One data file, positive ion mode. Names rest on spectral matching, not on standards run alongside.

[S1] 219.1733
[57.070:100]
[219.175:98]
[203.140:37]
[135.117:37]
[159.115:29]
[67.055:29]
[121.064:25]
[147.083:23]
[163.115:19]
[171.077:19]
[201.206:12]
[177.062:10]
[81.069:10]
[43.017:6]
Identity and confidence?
The ion is C15H23O+. (p = 0.96). RT = 84.5 min.
Peak formulas, by exact mass: m/z 219.175 C15H23O+ (precursor); m/z 135.117 C10H15+ (C5H8O lost); m/z 121.064 C8H9O+ (C7H14 lost); m/z 67.055 C5H7+ (C10H16O lost); m/z 57.070 C4H9+ (C11H14O lost); m/z 43.017 C2H3O+ (C13H20 lost)

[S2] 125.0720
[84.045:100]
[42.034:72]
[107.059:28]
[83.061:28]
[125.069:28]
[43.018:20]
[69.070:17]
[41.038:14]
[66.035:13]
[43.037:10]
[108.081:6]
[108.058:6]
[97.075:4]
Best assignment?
The ion is C6H9N2O+. (p = 0.91). RT = 83.6 min.
Peak formulas, by exact mass: m/z 97.075 C5H9N2+ (CO lost); m/z 84.045 C4H6NO+ (C2H3N lost); m/z 83.061 C4H7N2+ (C2H2O lost); m/z 69.070 C5H9+ (CN2O lost); m/z 43.018 C2H3O+ (C4H6N2 lost); m/z 42.034 C2H4N+ (C4H5NO lost); m/z 41.038 C3H5+ (C3H4N2O lost)

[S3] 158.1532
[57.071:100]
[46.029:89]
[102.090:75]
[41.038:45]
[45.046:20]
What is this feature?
Likely formula C9H19NO ([M+H]+, ion C9H20NO+). Class: Carboxylic acids and derivatives. (p = 0.99). RT = 84.2 min.
Peak formulas, by exact mass: m/z 57.071 C4H9+ (C5H11NO lost); m/z 46.029 CH4NO+ (C8H16 lost); m/z 41.038 C3H5+ (C6H15NO lost)

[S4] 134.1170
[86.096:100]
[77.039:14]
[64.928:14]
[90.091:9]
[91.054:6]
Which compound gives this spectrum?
Likely formula C6H15NO2 ([M+H]+, ion C6H16NO2+). (p = 0.93). RT = 84.0 min.
Peak formulas, by exact mass: m/z 90.091 C4H12NO+ (C2H4O lost); m/z 86.096 C5H12N+ (CH4O2 lost)

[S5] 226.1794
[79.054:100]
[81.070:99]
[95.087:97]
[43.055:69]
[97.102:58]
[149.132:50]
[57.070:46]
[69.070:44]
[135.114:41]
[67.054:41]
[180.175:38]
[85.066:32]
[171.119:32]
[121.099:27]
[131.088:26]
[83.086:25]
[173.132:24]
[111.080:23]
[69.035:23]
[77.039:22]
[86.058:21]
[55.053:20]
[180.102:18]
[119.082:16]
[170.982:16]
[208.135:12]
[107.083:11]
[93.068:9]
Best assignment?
The ion is C13H24NO2+. (p = 0.95). RT = 84.1 min.
Peak formulas, by exact mass: m/z 180.175 C12H22N+ (CH2O2 lost); m/z 173.132 C13H17+ (2 H2O + NH3 lost); m/z 149.132 C11H17+ (C2H7NO2 lost); m/z 111.080 C7H11O+ (C6H13NO lost); m/z 97.102 C7H13+ (C6H11NO2 lost); m/z 83.086 C6H11+ (C7H13NO2 lost); m/z 81.070 C6H9+ (C7H15NO2 lost); m/z 79.054 C6H7+ (C7H17NO2 lost); m/z 77.039 C6H5+ (C7H19NO2 lost); m/z 69.070 C5H9+ (C8H15NO2 lost); m/z 67.054 C5H7+ (C8H17NO2 lost); m/z 57.070 C4H9+ (C9H15NO2 lost); m/z 55.053 C4H7+ (C9H17NO2 lost)

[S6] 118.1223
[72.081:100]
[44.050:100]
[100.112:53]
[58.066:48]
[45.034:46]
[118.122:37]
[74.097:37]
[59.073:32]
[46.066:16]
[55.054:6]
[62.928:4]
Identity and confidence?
Putatively N,N-Diethylethanolamine (C6H15NO, [M+H]+): C(CO)N(CC)CC. Class: Organic nitrogen compounds > Organonitrogen compounds. RT = 84.4 min.
Peak formulas, by exact mass: m/z 118.122 C6H16NO+ (precursor); m/z 100.112 C6H14N+ (H2O lost); m/z 74.097 C4H12N+ (C2H4O lost); m/z 72.081 C4H10N+ (C2H6O lost); m/z 58.066 C3H8N+ (C3H8O lost); m/z 46.066 C2H8N+ (C4H8O lost); m/z 45.034 C2H5O+ (C4H11N lost); m/z 44.050 C2H6N+ (C4H10O lost)

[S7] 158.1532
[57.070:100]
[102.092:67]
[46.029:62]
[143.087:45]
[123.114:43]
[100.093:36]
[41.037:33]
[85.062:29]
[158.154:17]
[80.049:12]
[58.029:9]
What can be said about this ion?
Likely formula C9H19NO ([M+H]+, ion C9H20NO+). (p = 0.93). RT = 84.1 min.
Peak formulas, by exact mass: m/z 158.154 C9H20NO+ (precursor); m/z 102.092 C5H12NO+ (C4H8 lost); m/z 58.029 C2H4NO+ (C7H16 lost); m/z 57.070 C4H9+ (C5H11NO lost); m/z 46.029 CH4NO+ (C8H16 lost)

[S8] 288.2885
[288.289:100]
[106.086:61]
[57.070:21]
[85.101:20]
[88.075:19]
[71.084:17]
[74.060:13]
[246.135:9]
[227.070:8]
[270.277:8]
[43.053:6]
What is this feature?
The ion is C17H38NO2+. (p = 1.00). RT = 84.2 min.
Peak formulas, by exact mass: m/z 288.289 C17H38NO2+ (precursor); m/z 270.277 C17H36NO+ (H2O lost); m/z 85.101 C6H13+; m/z 71.084 C5H11+; m/z 57.070 C4H9+; m/z 43.053 C3H7+

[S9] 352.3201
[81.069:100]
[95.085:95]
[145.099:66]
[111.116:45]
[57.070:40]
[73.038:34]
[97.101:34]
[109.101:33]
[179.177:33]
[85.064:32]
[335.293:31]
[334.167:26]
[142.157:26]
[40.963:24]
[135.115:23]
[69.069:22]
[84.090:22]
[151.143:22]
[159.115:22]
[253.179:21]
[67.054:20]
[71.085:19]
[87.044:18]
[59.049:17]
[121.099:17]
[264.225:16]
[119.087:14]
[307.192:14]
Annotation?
The ion is C22H42NO2+. (p = 0.96). RT = 84.4 min.
Peak formulas, by exact mass: m/z 335.293 C22H39O2+ (NH3 lost); m/z 111.116 C8H15+; m/z 109.101 C8H13+; m/z 97.101 C7H13+; m/z 95.085 C7H11+; m/z 87.044 C4H7O2+; m/z 85.064 C5H9O+; m/z 81.069 C6H9+; m/z 71.085 C5H11+; m/z 69.069 C5H9+; m/z 67.054 C5H7+; m/z 59.049 C3H7O+; m/z 57.070 C4H9+

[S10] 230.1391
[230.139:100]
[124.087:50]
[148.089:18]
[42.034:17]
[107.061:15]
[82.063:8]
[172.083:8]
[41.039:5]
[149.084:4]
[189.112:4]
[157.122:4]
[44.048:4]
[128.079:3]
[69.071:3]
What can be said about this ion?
The ion is C12H16N5+. Class: Diazines. (p = 0.94). RT = 83.9 min.
Peak formulas, by exact mass: m/z 230.139 C12H16N5+ (precursor); m/z 124.087 C6H10N3+ (C6H6N2 lost); m/z 107.061 C6H7N2+ (C6H9N3 lost); m/z 69.071 C5H9+ (C7H7N5 lost); m/z 44.048 C2H6N+ (C10H10N4 lost); m/z 42.034 C2H4N+ (C10H12N4 lost); m/z 41.039 C3H5+ (C9H11N5 lost)

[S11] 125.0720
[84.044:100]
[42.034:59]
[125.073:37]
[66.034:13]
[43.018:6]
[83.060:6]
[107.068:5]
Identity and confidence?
The ion is C6H9N2O+. (p = 0.91). RT = 84.2 min.
Peak formulas, by exact mass: m/z 84.044 C4H6NO+ (C2H3N lost); m/z 83.060 C4H7N2+ (C2H2O lost); m/z 66.034 C4H4N+ (C2H5NO lost); m/z 43.018 C2H3O+ (C4H6N2 lost); m/z 42.034 C2H4N+ (C4H5NO lost)

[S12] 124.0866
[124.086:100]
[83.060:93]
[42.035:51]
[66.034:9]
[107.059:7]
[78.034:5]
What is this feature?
The ion is C6H10N3+. (p = 1.00). RT = 83.7 min.
Peak formulas, by exact mass: m/z 124.086 C6H10N3+ (precursor); m/z 107.059 C6H7N2+ (NH3 lost); m/z 83.060 C4H7N2+ (C2H3N lost); m/z 78.034 C5H4N+ (CH6N2 lost); m/z 66.034 C4H4N+ (C2H6N2 lost); m/z 42.035 C2H4N+ (C4H6N2 lost)

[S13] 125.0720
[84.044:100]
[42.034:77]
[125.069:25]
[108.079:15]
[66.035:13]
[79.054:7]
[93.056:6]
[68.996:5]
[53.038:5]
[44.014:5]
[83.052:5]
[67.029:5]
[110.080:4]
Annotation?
The ion is C6H9N2O+. (p = 0.91). RT = 83.6 min.
Peak formulas, by exact mass: m/z 84.044 C4H6NO+ (C2H3N lost); m/z 67.029 C3H3N2+ (C3H6O lost); m/z 53.038 C4H5+ (C2H4N2O lost); m/z 44.014 CH2NO+ (C5H7N lost); m/z 42.034 C2H4N+ (C4H5NO lost)

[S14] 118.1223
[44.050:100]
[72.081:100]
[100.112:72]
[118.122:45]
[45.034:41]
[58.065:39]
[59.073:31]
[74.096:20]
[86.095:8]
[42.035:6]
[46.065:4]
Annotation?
Putatively N,N-Diethylethanolamine (C6H15NO, [M+H]+): CCN(CC)CCO No standard was run, so an isomer is possible. Compound class: Organic nitrogen compounds / Organonitrogen compounds. RT = 83.9 min.
Peak formulas, by exact mass: m/z 118.122 C6H16NO+ (precursor); m/z 100.112 C6H14N+ (H2O lost); m/z 74.096 C4H12N+ (C2H4O lost); m/z 72.081 C4H10N+ (C2H6O lost); m/z 58.065 C3H8N+ (C3H8O lost); m/z 46.065 C2H8N+ (C4H8O lost); m/z 44.050 C2H6N+ (C4H10O lost)

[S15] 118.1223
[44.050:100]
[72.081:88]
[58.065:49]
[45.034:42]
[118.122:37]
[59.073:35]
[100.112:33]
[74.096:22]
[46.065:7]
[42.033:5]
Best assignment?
Putatively N,N-Diethylethanolamine (C6H15NO, [M+H]+): CCN(CC)CCO. RT = 83.9 min.
Peak formulas, by exact mass: m/z 118.122 C6H16NO+ (precursor); m/z 100.112 C6H14N+ (H2O lost); m/z 74.096 C4H12N+ (C2H4O lost); m/z 72.081 C4H10N+ (C2H6O lost); m/z 58.065 C3H8N+ (C3H8O lost); m/z 46.065 C2H8N+ (C4H8O lost); m/z 45.034 C2H5O+ (C4H11N lost); m/z 44.050 C2H6N+ (C4H10O lost)

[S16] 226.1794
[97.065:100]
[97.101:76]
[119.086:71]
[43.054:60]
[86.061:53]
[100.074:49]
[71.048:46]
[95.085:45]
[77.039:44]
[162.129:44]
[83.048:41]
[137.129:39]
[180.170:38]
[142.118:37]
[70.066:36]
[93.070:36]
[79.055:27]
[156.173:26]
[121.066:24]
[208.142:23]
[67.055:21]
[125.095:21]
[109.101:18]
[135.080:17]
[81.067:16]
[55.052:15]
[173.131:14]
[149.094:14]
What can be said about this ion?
The ion is C13H24NO2+. (p = 0.97). RT = 84.0 min.
Peak formulas, by exact mass: m/z 125.095 C8H13O+ (C5H11NO lost); m/z 119.086 C9H11+ (C4H13NO2 lost); m/z 109.101 C8H13+ (C5H11NO2 lost); m/z 97.101 C7H13+ (C6H11NO2 lost); m/z 97.065 C6H9O+ (C7H15NO lost); m/z 95.085 C7H11+ (C6H13NO2 lost); m/z 93.070 C7H9+ (C6H15NO2 lost); m/z 83.048 C5H7O+ (C8H17NO lost); m/z 77.039 C6H5+ (C7H19NO2 lost); m/z 71.048 C4H7O+ (C9H17NO lost); m/z 43.054 C3H7+ (C10H17NO2 lost)

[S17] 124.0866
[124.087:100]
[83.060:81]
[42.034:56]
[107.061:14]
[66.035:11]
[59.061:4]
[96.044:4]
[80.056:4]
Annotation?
The ion is C6H10N3+. (p = 1.00). RT = 84.3 min.
Peak formulas, by exact mass: m/z 124.087 C6H10N3+ (precursor); m/z 107.061 C6H7N2+ (NH3 lost); m/z 83.060 C4H7N2+ (C2H3N lost); m/z 59.061 C2H7N2+ (C4H3N lost); m/z 42.034 C2H4N+ (C4H6N2 lost)

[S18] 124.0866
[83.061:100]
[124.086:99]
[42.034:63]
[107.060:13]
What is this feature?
The ion is C6H10N3+. (p = 1.00). RT = 84.3 min.
Peak formulas, by exact mass: m/z 124.086 C6H10N3+ (precursor); m/z 107.060 C6H7N2+ (NH3 lost); m/z 83.061 C4H7N2+ (C2H3N lost); m/z 42.034 C2H4N+ (C4H6N2 lost)

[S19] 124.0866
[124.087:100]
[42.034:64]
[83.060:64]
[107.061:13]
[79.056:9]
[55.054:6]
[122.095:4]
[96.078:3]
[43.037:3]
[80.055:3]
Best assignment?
The ion is C6H10N3+. (p = 1.00). RT = 83.7 min.
Peak formulas, by exact mass: m/z 124.087 C6H10N3+ (precursor); m/z 107.061 C6H7N2+ (NH3 lost); m/z 83.060 C4H7N2+ (C2H3N lost); m/z 55.054 C4H7+ (C2H3N3 lost); m/z 42.034 C2H4N+ (C4H6N2 lost)

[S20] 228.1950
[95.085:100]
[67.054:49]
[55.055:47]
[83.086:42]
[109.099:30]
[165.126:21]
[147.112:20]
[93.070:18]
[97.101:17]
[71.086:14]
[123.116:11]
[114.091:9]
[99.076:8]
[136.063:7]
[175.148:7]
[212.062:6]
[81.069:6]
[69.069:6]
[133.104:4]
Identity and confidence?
The ion is C13H26NO2+. Class: Fatty Acyls. (p = 1.00). RT = 83.9 min.
Peak formulas, by exact mass: m/z 175.148 C13H19+ (2 H2O + NH3 lost); m/z 165.126 C11H17O+ (C2H9NO lost); m/z 123.116 C9H15+ (C4H11NO2 lost); m/z 114.091 C6H12NO+ (C7H14O lost); m/z 97.101 C7H13+ (C6H13NO2 lost); m/z 95.085 C7H11+ (C6H15NO2 lost); m/z 93.070 C7H9+ (C6H17NO2 lost); m/z 83.086 C6H11+ (C7H15NO2 lost); m/z 81.069 C6H9+ (C7H17NO2 lost); m/z 71.086 C5H11+ (C8H15NO2 lost); m/z 67.054 C5H7+ (C8H19NO2 lost); m/z 55.055 C4H7+ (C9H19NO2 lost)

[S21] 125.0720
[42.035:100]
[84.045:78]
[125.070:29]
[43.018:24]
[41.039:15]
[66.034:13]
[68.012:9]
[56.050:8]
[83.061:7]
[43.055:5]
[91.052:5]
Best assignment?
The ion is C6H9N2O+. (p = 0.91). RT = 84.1 min.
Peak formulas, by exact mass: m/z 125.070 C6H9N2O+ (precursor); m/z 84.045 C4H6NO+ (C2H3N lost); m/z 83.061 C4H7N2+ (C2H2O lost); m/z 68.012 C3H2NO+ (C3H7N lost); m/z 66.034 C4H4N+ (C2H5NO lost); m/z 56.050 C3H6N+ (C3H3NO lost); m/z 43.055 C3H7+ (C3H2N2O lost); m/z 43.018 C2H3O+ (C4H6N2 lost); m/z 42.035 C2H4N+ (C4H5NO lost); m/z 41.039 C3H5+ (C3H4N2O lost)

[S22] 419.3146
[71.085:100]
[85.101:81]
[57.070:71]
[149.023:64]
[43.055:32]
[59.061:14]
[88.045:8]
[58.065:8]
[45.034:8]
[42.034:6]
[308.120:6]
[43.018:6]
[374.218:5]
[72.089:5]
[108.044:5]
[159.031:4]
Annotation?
Level 2: Bis(3,5,5-trimethylhexyl) phthalate | C26H42O4 | [M+H]+ | CC(C)(C)CC(C)CCOC(=O)c1ccccc1C(=O)OCCC(C)CC(C)(C)C A positional isomer or stereoisomer could give the same spectrum. RT = 84.0 min.
Peak formulas, by exact mass: m/z 149.023 C8H5O3+; m/z 85.101 C6H13+; m/z 71.085 C5H11+; m/z 57.070 C4H9+; m/z 43.055 C3H7+

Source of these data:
Organism: Homo sapiens
Mass spectrometer: 6545 Q-TOF LC/MS
Study: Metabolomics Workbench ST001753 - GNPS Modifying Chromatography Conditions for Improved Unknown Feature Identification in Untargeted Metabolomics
Tags: GNPS
